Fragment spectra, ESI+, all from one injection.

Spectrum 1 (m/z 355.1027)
89.0393;5.8 [C7H5+]
107.0498;1.9 [C7H7O+]
117.0339;8.3 [C8H5O+]
135.0443;16.7 [C8H7O2+]
145.0287;11.5 [C9H5O2+]
163.0392;100.0 [C9H7O3+]
164.0426;3.1
What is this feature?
Level 2: Chlorogenic Acid | C16H18O9 | [M+H]+ | O=C(C=Cc1ccc(O)c(O)c1)OC1CC(O)(C(=O)O)CC(O)C1O Could also be Cryptochlorogenic acid (O=C(C=Cc1ccc(O)c(O)c1)OC1C(O)CC(O)(C(=O)O)CC1O). (Organic oxygen compounds > Organooxygen compounds). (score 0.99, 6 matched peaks). Collision energy 27.5.

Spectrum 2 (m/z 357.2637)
55.0551;52.1 [C4H7+]
69.0707;31.1 [C5H9+]
81.0706;39.9 [C6H9+]
93.0704;10.0 [C7H9+]
95.0861;38.1 [C7H11+]
97.1017;100.0 [C7H13+]
107.0861;14.7 [C8H11+]
109.1016;16.5 [C8H13+]
121.1016;12.6 [C9H13+]
123.1169;16.5 [C9H15+]
125.0963;17.6 [C8H13O+]
139.1116;11.0 [C9H15O+]
143.1067;41.0 [C8H15O2+]
321.2414;31.3 [C20H33O3+]
Which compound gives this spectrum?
Composition C20H37O5+; not identified further. Collision energy 27.5.

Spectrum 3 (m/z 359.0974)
65.0395;2.4
81.0342;1.2
83.0499;2.0
107.0133;1.0
109.0291;1.8
111.0446;1.5
125.0234;1.2
126.0313;3.1
141.0547;1.6
157.0498;9.2 [C7H9O4+]
167.0340;100.0 [C8H7O4+]
168.0375;3.6
185.0446;1.4
What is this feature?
Ion C15H19O10+, likely [M+H]+ of C15H18O10; structure open. Likely class: Organooxygen compounds. Collision energy 27.5.

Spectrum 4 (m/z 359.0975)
55.0552;1.1
65.0395;2.8
81.0342;1.4
83.0498;2.1
85.0291;1.4
107.0133;1.2
109.0288;2.1
111.0445;2.2
126.0314;3.7
139.0386;1.1
141.0546;1.8
157.0497;9.0 [C7H9O4+]
167.0340;100.0 [C8H7O4+]
168.0372;2.7
Best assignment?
Ion C15H19O10+, likely [M+H]+ of C15H18O10; structure open. Likely class: Organooxygen compounds. Collision energy 27.5.

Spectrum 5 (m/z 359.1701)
85.0291;9.8 [C4H5O2+]
91.0547;4.0 [C7H7+]
93.0704;5.4 [C7H9+]
105.0703;7.2 [C8H9+]
107.0859;36.5 [C8H11+]
119.0857;5.0 [C9H11+]
121.1015;5.7 [C9H13+]
133.1013;20.4 [C10H13+]
151.1118;8.6 [C10H15O+]
161.0962;6.5 [C11H13O+]
167.1068;14.1 [C10H15O2+]
179.1067;17.9 [C11H15O2+]
197.1172;100.0 [C11H17O3+]
198.1205;4.4
Best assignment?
Ion C17H27O8+, likely [M+H]+ of C17H26O8; structure open. Collision energy 27.5.

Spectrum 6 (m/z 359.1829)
70.0660;10.8 [C4H8N+]
85.0291;6.8 [C4H5O2+]
98.0606;4.5 [C5H8NO+]
112.0874;3.8 [C5H10N3+]
130.0653;7.3 [C9H8N+]
155.0815;8.3 [C7H11N2O2+]
157.0763;17.0 [C10H9N2+]
167.0817;11.6 [C8H11N2O2+]
168.0897;7.3 [C8H12N2O2+•]
181.0498;5.4
282.1238;27.8 [C16H16N3O2+]
300.1342;17.4 [C16H18N3O3+]
324.1455;5.8 [C17H18N5O2+]
359.1826;100.0 [C17H23N6O3+ (precursor)]
Annotation?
Ion C17H23N6O3+, likely [M+H]+ of C17H22N6O3; structure open. Collision energy 27.5.
Ranked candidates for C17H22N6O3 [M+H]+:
0.49 NC(N)=NCCCC1NC(=O)C2CC3(O)c4ccccc4NC3N2C1=O
0.51 none of these

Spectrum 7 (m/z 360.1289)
61.0292;10.7 [C2H5O2+]
69.0343;19.4 [C4H5O+]
85.0291;91.6 [C4H5O2+]
97.0289;28.7 [C5H5O2+]
109.0287;8.2 [C6H5O2+]
111.0446;17.4 [C6H7O2+]
127.0391;21.0 [C6H7O3+]
135.0441;29.2 [C8H7O2+]
139.0390;56.4 [C7H7O3+]
145.0496;40.3 [C6H9O4+]
163.0393;19.1 [C9H7O3+]
180.0869;14.8 [C6H14NO5+]
181.0495;100.0 [C9H9O4+]
223.0750;9.1
Identity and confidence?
Ion C15H22NO9+, likely [M+NH4]+ of C15H18O9; structure open. Collision energy 27.5.

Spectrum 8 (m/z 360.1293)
61.0294;9.6 [C2H5O2+]
69.0344;20.2 [C4H5O+]
81.0342;8.4 [C5H5O+]
85.0291;89.1 [C4H5O2+]
97.0290;25.0 [C5H5O2+]
111.0447;13.1 [C6H7O2+]
127.0391;26.2 [C6H7O3+]
135.0443;27.1 [C8H7O2+]
139.0391;42.5 [C7H7O3+]
145.0497;34.6 [C6H9O4+]
163.0393;11.6 [C9H7O3+]
180.0871;12.1 [C6H14NO5+]
181.0497;100.0 [C9H9O4+]
209.0446;18.6 [C10H9O5+]
Which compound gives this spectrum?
Ion C15H22NO9+, likely [M+NH4]+ of C15H18O9; structure open. Collision energy 27.5.

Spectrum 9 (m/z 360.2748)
67.0551;79.5 [C5H7+]
69.0707;37.6 [C5H9+]
71.0500;100.0 [C4H7O+]
79.0550;73.1 [C6H7+]
81.0707;51.9 [C6H9+]
93.0705;77.1 [C7H9+]
95.0861;34.9 [C7H11+]
107.0860;60.8 [C8H11+]
109.1017;60.4 [C8H13+]
121.1015;69.7 [C9H13+]
153.1277;61.2 [C10H17O+]
173.1176;95.4 [C9H17O3+]
227.1645;42.6 [C13H23O3+]
275.2008;66.9 [C18H27O2+]
Best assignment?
Ion C19H38NO5+, likely [M+NH4]+ of C19H34O5; structure open. Likely class: Fatty Acyls. Collision energy 27.5.

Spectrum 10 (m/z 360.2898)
55.0551;7.0 [C4H7+]
70.0659;34.9 [C4H8N+]
72.0816;100.0 [C4H10N+]
81.0704;4.8 [C6H9+]
93.0706;4.6 [C7H9+]
95.0497;5.0 [C6H7O+]
95.0862;4.4 [C7H11+]
98.0605;23.1 [C5H8NO+]
109.0652;7.9 [C7H9O+]
140.1071;5.9 [C8H14NO+]
165.1275;31.1 [C11H17O+]
262.2164;16.1 [C17H28NO+]
342.2798;4.8 [C23H36NO+]
360.2897;36.6 [C23H38NO2+ (precursor)]
Annotation?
Composition C23H38NO2+; not identified further. Collision energy 27.5.

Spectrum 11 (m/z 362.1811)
69.0344;5.3 [C4H5O+]
85.0291;19.9 [C4H5O2+]
97.0290;4.6 [C5H5O2+]
109.1015;4.4 [C8H13+]
123.0444;24.8 [C7H7O2+]
127.0391;3.0
137.0598;3.2
137.0961;3.9
145.0495;4.9 [C6H9O4+]
147.0805;4.9 [C10H11O+]
165.0549;20.1 [C9H9O3+]
165.0912;100.0 [C10H13O2+]
183.0660;4.4 [C9H11O4+]
183.1016;5.0 [C10H15O3+]
What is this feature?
Ion C16H28NO8+, likely [M+NH4]+ of C16H24O8; structure open. Collision energy 27.5.
Ranked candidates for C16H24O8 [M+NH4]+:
0.14 CC(C)c1cc(O)c(CO)cc1OC1OC(CO)C(O)C(O)C1O (in silico)
0.86 none of these

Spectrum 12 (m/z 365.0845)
67.0553;1.1
71.0502;1.5
81.0708;1.4
93.0705;1.3
107.0863;1.5
109.1016;2.4
121.1016;1.6
167.1069;2.1
169.1227;2.6
185.0419;6.5 [C6H10NaO5+]
187.1327;1.5
203.0315;100.0 [C9H8NaO4+]
204.0349;3.3
365.0832;40.4 [C15H18NaO9+ (precursor)]
Identity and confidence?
Ion C15H18NaO9+, likely [M+Na]+ of C15H18O9; structure open. Likely class: Organooxygen compounds. Collision energy 27.5.

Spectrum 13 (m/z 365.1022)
219.0806;6.7 [C16H11O+]
246.0680;6.6 [C17H10O2+•]
247.0755;10.5 [C17H11O2+]
248.0833;6.7 [C17H12O2+•]
260.0834;7.4 [C18H12O2+•]
263.1071;7.4 [C18H15O2+]
275.0702;12.5 [C18H11O3+]
276.0780;5.9 [C18H12O3+•]
289.0857;7.8 [C19H13O3+]
291.1016;12.3 [C19H15O3+]
303.0651;15.0 [C19H11O4+]
321.1120;21.2 [C20H17O4+]
335.0912;12.7 [C20H15O5+]
365.1020;100.0 [C21H17O6+ (precursor)]
What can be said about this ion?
Ion C21H17O6+, likely [M+H]+ of C21H16O6; structure open. Collision energy 27.5.

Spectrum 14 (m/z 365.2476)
91.0548;48.8 [C7H7+]
93.0705;45.4 [C7H9+]
95.0497;44.1 [C6H7O+]
105.0703;72.5 [C8H9+]
107.0859;30.8 [C8H11+]
119.0858;58.7 [C9H11+]
121.1015;39.3 [C9H13+]
131.0856;42.0 [C10H11+]
143.0857;35.1 [C11H11+]
145.1010;42.8 [C11H13+]
157.1012;42.1 [C12H13+]
173.1327;40.3 [C13H17+]
183.1169;32.1 [C14H15+]
365.2466;100.0 [C25H33O2+ (precursor)]
Which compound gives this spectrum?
Composition C25H33O2+; not identified further. Collision energy 27.5.

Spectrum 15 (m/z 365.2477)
91.0548;26.3 [C7H7+]
93.0705;30.2 [C7H9+]
95.0497;36.9 [C6H7O+]
95.0860;23.4 [C7H11+]
105.0704;35.2 [C8H9+]
107.0859;25.7 [C8H11+]
119.0858;39.4 [C9H11+]
121.1013;31.5 [C9H13+]
131.0857;23.1 [C10H11+]
143.0856;26.6 [C11H11+]
145.1012;27.1 [C11H13+]
157.1013;33.2 [C12H13+]
347.2371;28.9 [C25H31O+]
365.2473;100.0 [C25H33O2+ (precursor)]
What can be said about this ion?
Composition C25H33O2+; not identified further. Collision energy 27.5.

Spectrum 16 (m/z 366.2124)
67.0551;3.8
69.0707;4.5 [C5H9+]
81.0706;18.9 [C6H9+]
85.0291;3.7
95.0861;4.5 [C7H11+]
107.0862;3.8
109.1015;16.6 [C8H13+]
123.1171;100.0 [C9H15+]
133.1017;4.1 [C10H13+]
151.1119;16.2 [C10H15O+]
169.1225;49.6 [C10H17O2+]
187.1329;21.4 [C10H19O3+]
205.0841;8.2
281.1498;5.2
Best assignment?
Ion C16H32NO8+, likely [M+NH4]+ of C16H28O8; structure open. Collision energy 27.5.

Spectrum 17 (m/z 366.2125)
67.0551;17.0 [C5H7+]
81.0706;23.1 [C6H9+]
85.0291;22.0 [C4H5O2+]
93.0704;28.3 [C7H9+]
95.0498;24.0 [C6H7O+]
107.0859;26.3 [C8H11+]
109.1016;72.4 [C8H13+]
111.0808;14.7 [C7H11O+]
123.0807;12.3 [C8H11O+]
123.1171;60.1 [C9H15+]
139.1118;32.2 [C9H15O+]
151.1118;40.6 [C10H15O+]
169.1224;100.0 [C10H17O2+]
187.1330;85.7 [C10H19O3+]
What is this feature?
Level 3: related to the [M+NH4]+ ion of [(2S,3R,4S,5S,6R)-3,4,5-trihydroxy-6-(hydroxymethyl)oxan-2-yl] (2E,6E)-8-hydroxy-2,6-dimethylocta-2,6-dienoate, CC(=CCO)CCC=C(C)C(=O)OC1OC(CO)C(O)C(O)C1O, with +H2 (+2.0157 Da). So [M+NH4]+ of C16H28O8. The link is tentative. Collision energy 27.5.

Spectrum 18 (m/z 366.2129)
67.0551;13.7 [C5H7+]
71.0500;22.3 [C4H7O+]
81.0707;11.5 [C6H9+]
85.0290;6.2 [C4H5O2+]
85.0655;38.8 [C5H9O+]
91.0549;11.2 [C7H7+]
93.0705;4.4 [C7H9+]
105.0706;7.6 [C8H9+]
107.0861;10.8 [C8H11+]
109.1017;25.1 [C8H13+]
133.1014;38.9 [C10H13+]
151.1119;33.8 [C10H15O+]
169.1226;32.1 [C10H17O2+]
187.1331;100.0 [C10H19O3+]
Which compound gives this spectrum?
Ion C16H32NO8+, likely [M+NH4]+ of C16H28O8; structure open. Collision energy 27.5.

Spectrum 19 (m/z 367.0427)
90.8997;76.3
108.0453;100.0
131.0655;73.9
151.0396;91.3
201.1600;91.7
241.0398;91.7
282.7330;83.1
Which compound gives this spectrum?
No confident match or formula. Collision energy 27.5.

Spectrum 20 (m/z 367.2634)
81.0705;53.8 [C6H9+]
91.0548;44.7 [C7H7+]
93.0705;75.2 [C7H9+]
95.0861;54.2 [C7H11+]
105.0703;87.0 [C8H9+]
107.0860;60.1 [C8H11+]
109.1016;41.6 [C8H13+]
119.0858;100.0 [C9H11+]
121.1014;52.0 [C9H13+]
131.0855;52.8 [C10H11+]
133.1012;58.1 [C10H13+]
145.1013;74.1 [C11H13+]
157.1013;54.1 [C12H13+]
159.1170;45.3 [C12H15+]
Best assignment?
Composition C25H35O2+; not identified further. Likely class: Prenol lipids. Collision energy 27.5.
Ranked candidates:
0.19 CC(C=O)=CC=CC=C(C)C=CC=C(C)C=CC1C(C)=CC(O)CC1(C)C as [M+H]+
0.08 CC(C=O)=CC=CC=C(C)C=CC=C(C)C=CC1(O)C(C)(C)CCCC1(C)O as [M+H-H2O]+
0.73 none of these

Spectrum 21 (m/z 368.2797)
72.0452;91.7 [C3H6NO+]
93.0705;14.0 [C7H9+]
97.0288;12.5 [C5H5O2+]
114.0917;9.3 [C6H12NO+]
121.1014;9.9 [C9H13+]
123.0443;23.7 [C7H7O2+]
131.0856;11.1 [C10H11+]
149.0964;14.0 [C10H13O+]
167.1069;16.9 [C10H15O2+]
184.1696;65.2 [C11H22NO+]
202.1801;100.0 [C11H24NO2+]
253.1435;9.0 [C14H21O4+]
280.1907;45.6 [C16H26NO3+]
368.2792;9.7 [C21H38NO4+ (precursor)]
What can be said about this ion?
Composition C21H38NO4+; not identified further. Collision energy 27.5.

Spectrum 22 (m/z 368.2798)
55.0551;6.5 [C4H7+]
72.0451;86.7 [C3H6NO+]
81.0706;6.3 [C6H9+]
93.0705;10.7 [C7H9+]
97.0289;10.7 [C5H5O2+]
114.0917;10.5 [C6H12NO+]
121.0650;5.7 [C8H9O+]
121.1014;11.2 [C9H13+]
131.0857;11.9 [C10H11+]
149.0962;12.5 [C10H13O+]
167.1067;15.8 [C10H15O2+]
184.1696;61.2 [C11H22NO+]
202.1801;100.0 [C11H24NO2+]
368.2799;7.1 [C21H38NO4+ (precursor)]
Annotation?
Composition C21H38NO4+; not identified further. Collision energy 27.5.

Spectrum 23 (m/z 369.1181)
83.0500;1.0
89.0392;7.2 [C7H5+]
117.0338;23.7 [C8H5O+]
134.0362;1.6
135.0441;1.7 [C8H7O2+]
145.0284;57.5 [C9H5O2+]
146.0316;2.4
149.0598;8.2 [C9H9O2+]
177.0546;100.0 [C10H9O3+]
178.0579;2.5
What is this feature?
[M+H]+, C17H20O9, COc1cc(C=CC(=O)OC2C(O)CC(O)(C(=O)O)CC2O)ccc1O, 4-Feruloylquinic acid [level 2] Ambiguous: 3-O-Feruloylquinic acid (COc1cc(C=CC(=O)OC2CC(O)(C(=O)O)CC(O)C2O)ccc1O) fits too. Compound class: Organooxygen compounds. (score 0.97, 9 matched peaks). Collision energy 27.5.

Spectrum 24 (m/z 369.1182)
89.0391;8.1 [C7H5+]
117.0338;20.7 [C8H5O+]
118.0370;1.1
134.0364;2.0
145.0284;55.4 [C9H5O2+]
146.0314;2.7
149.0597;6.8 [C9H9O2+]
177.0546;100.0 [C10H9O3+]
178.0584;3.6
186.0550;1.0
Identity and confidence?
Putatively 4-Feruloylquinic acid (C17H20O9, [M+H]+): C(=CC(=O)OC1C(O)CC(O)(C(=O)O)CC1O)c1ccc(O)c(OC)c1 The spectrum does not separate it from 3-O-Feruloylquinic acid (COc1cc(C=CC(=O)OC2CC(O)(C(=O)O)CC(O)C2O)ccc1O). Belongs to Organooxygen compounds. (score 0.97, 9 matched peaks). Collision energy 27.5.

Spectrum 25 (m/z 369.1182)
69.0343;8.1 [C4H5O+]
81.0342;27.4 [C5H5O+]
85.0291;8.5 [C4H5O2+]
91.0548;27.8 [C7H7+]
109.0288;9.2 [C6H5O2+]
119.0494;39.2 [C8H7O+]
147.0441;32.5 [C9H7O2+]
157.0397;4.7
175.0391;55.9 [C10H7O3+]
192.0414;3.5
207.0652;100.0 [C11H11O4+]
208.0681;4.0
351.1074;33.6 [C17H19O8+]
369.1147;3.7 [C17H21O9+ (precursor)]
Annotation?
Composition C17H21O9+; not identified further. Likely class: Cinnamic acids and derivatives. Collision energy 27.5.

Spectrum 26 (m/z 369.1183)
69.0343;9.2 [C4H5O+]
81.0342;21.5 [C5H5O+]
85.0291;7.5 [C4H5O2+]
91.0548;27.9 [C7H7+]
109.0288;7.7 [C6H5O2+]
119.0495;39.7 [C8H7O+]
127.0393;3.1
147.0441;34.4 [C9H7O2+]
157.0399;4.2
175.0391;54.8 [C10H7O3+]
207.0653;100.0 [C11H11O4+]
208.0686;4.4
351.1077;27.0 [C17H19O8+]
369.1180;3.4 [C17H21O9+ (precursor)]
Which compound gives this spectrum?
Composition C17H21O9+; not identified further. Likely class: Cinnamic acids and derivatives. Collision energy 27.5.

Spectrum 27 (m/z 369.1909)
69.0343;22.6 [C4H5O+]
85.0290;23.2 [C4H5O2+]
91.0548;6.7 [C7H7+]
97.0290;8.4 [C5H5O2+]
109.0652;23.1 [C7H9O+]
119.0859;8.0 [C9H11+]
123.0807;7.8 [C8H11O+]
131.0856;15.8 [C10H11+]
147.0805;13.9 [C10H11O+]
151.0754;100.0 [C9H11O2+]
163.1118;7.8 [C11H15O+]
171.1168;6.8 [C13H15+]
189.1274;38.8 [C13H17O+]
207.1380;43.7 [C13H19O2+]
What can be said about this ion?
Composition C19H29O7+; not identified further. Collision energy 27.5.

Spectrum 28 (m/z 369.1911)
85.0292;7.1 [C4H5O2+]
105.0704;8.7 [C8H9+]
119.0859;6.6 [C9H11+]
121.0650;5.0
133.0650;4.8 [C9H9O+]
139.0756;7.5
149.0962;25.9
151.0755;6.6
161.1327;5.5
171.1172;6.8 [C13H15+]
189.1275;26.6 [C13H17O+]
207.0653;4.8
207.1381;100.0 [C13H19O2+]
208.1417;4.9
What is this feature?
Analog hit: Megastigm-5-en-4-one 9-glucoside | CC1=C(CCC(C)OC2OC(CO)C(O)C(O)C2O)C(C)(C)CCC1=O | [M+H]+ | delta -4.0313 | -H4. Formula C19H28O7, [M+H]+. The formula is firmer than the structure. Collision energy 27.5.

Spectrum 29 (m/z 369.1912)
69.0343;10.2 [C4H5O+]
85.0291;14.4 [C4H5O2+]
105.0704;9.2 [C8H9+]
117.0338;20.3 [C8H5O+]
133.1013;10.9 [C10H13+]
145.0286;47.3 [C9H5O2+]
149.0962;25.1 [C10H13O+]
151.1119;22.4 [C10H15O+]
163.1121;9.1 [C11H15O+]
174.1041;17.7 [C12H14O+•]
177.0548;100.0 [C10H9O3+]
189.1275;61.7 [C13H17O+]
191.1430;17.1 [C13H19O+]
207.1381;37.7 [C13H19O2+]
Annotation?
Composition C19H29O7+; not identified further. Collision energy 27.5.

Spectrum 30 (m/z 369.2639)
55.0552;19.5 [C4H7+]
69.0707;18.3 [C5H9+]
71.0864;22.7 [C5H11+]
81.0706;25.5 [C6H9+]
93.0705;19.7 [C7H9+]
95.0860;20.4 [C7H11+]
107.0861;16.6 [C8H11+]
109.0652;28.9 [C7H9O+]
165.1277;55.1 [C11H17O+]
261.2214;24.3 [C18H29O+]
289.2164;82.2 [C19H29O2+]
307.2270;23.0 [C19H31O3+]
333.2426;49.0 [C21H33O3+]
351.2534;100.0 [C21H35O4+]
Annotation?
Composition C21H37O5+; not identified further. Collision energy 27.5.

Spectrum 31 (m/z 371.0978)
117.0338;6.0 [C8H5O+]
135.0444;15.5 [C8H7O2+]
145.0287;11.0 [C9H5O2+]
147.0441;4.8 [C9H7O2+]
153.0548;83.4 [C8H9O3+]
163.0392;100.0 [C9H7O3+]
195.0655;22.1 [C10H11O4+]
203.0341;36.1 [C11H7O4+]
215.0341;6.4
231.0292;4.3
261.0393;5.0 [C13H9O6+]
279.0505;9.9 [C13H11O7+]
291.0502;7.2 [C14H11O7+]
339.0717;10.5 [C15H15O9+]
Which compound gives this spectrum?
Composition C16H19O10+; not identified further. Collision energy 27.5.

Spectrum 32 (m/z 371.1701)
81.0705;41.9 [C6H9+]
93.0704;65.8 [C7H9+]
105.0703;40.1 [C8H9+]
107.0859;49.7 [C8H11+]
121.1014;64.6 [C9H13+]
145.1012;37.4 [C11H13+]
149.0962;29.9 [C10H13O+]
163.1118;100.0 [C11H15O+]
167.1068;49.7 [C10H15O2+]
181.1222;28.7 [C11H17O2+]
191.1066;76.2 [C12H15O2+]
209.1176;29.0 [C12H17O3+]
227.1277;44.7 [C12H19O4+]
371.1686;30.0 [C18H27O8+ (precursor)]
Identity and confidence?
Composition C18H27O8+; not identified further. Collision energy 27.5.

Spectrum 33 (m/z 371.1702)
69.0343;28.8 [C4H5O+]
81.0342;100.0 [C5H5O+]
81.0705;24.9 [C6H9+]
93.0705;58.9 [C7H9+]
107.0860;38.6 [C8H11+]
109.0288;39.9 [C6H5O2+]
121.1014;43.0 [C9H13+]
127.0392;44.9 [C6H7O3+]
147.1169;25.8 [C11H15+]
163.1118;47.8 [C11H15O+]
167.1068;28.4 [C10H15O2+]
191.1067;37.5 [C12H15O2+]
191.1431;77.7 [C13H19O+]
209.1536;32.6 [C13H21O2+]
Which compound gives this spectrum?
Composition C18H27O8+; not identified further. Collision energy 27.5.

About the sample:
Species named by the depositors: Bergenia purpurascens
Acquired on: Q Exactive
Study: Reference metabolome of Bergenia purpurascens, several tissues, redundant spectra removed
